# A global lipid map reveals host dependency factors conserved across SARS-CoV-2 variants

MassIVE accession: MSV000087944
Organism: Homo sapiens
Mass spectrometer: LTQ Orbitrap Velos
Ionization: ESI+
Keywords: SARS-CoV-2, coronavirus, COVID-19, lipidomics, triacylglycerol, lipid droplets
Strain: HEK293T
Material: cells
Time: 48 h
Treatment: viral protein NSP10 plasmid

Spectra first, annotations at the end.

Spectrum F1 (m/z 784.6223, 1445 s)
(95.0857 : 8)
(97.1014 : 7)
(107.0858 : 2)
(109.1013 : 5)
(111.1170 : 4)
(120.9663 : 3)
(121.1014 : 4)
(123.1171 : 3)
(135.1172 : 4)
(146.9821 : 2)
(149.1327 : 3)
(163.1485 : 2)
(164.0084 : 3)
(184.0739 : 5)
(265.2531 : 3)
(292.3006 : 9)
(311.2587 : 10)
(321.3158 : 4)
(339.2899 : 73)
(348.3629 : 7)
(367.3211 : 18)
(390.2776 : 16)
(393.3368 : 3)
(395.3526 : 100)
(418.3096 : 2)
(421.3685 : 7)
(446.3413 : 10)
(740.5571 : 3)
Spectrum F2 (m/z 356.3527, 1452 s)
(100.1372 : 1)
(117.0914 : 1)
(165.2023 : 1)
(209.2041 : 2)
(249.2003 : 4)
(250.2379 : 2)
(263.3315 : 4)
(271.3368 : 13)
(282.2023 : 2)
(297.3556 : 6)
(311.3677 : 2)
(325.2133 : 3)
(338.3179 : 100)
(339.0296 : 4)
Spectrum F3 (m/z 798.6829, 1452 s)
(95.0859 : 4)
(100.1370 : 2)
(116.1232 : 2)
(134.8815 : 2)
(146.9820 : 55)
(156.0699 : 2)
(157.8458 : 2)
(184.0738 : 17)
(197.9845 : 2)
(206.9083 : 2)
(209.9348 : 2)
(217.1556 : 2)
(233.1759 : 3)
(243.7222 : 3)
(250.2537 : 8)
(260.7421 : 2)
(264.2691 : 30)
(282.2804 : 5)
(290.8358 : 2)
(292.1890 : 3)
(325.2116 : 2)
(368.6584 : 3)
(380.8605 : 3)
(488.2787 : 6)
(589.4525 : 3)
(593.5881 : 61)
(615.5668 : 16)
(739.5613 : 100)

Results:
F1 (784.6223): Assigned ions: 395.3526 C25H47O3+, 339.2899 C21H39O3+. Lipid PE O-40:3 (C45H86NO7P, [M+H]+); chains and positions are not fixed.
F2 (356.3527): Composition C22H46NO2+; not identified further.
F3 (798.6829): Level 3: HexCer 18:1;O2/23:0 | C47H91NO8 | [M+H]+.
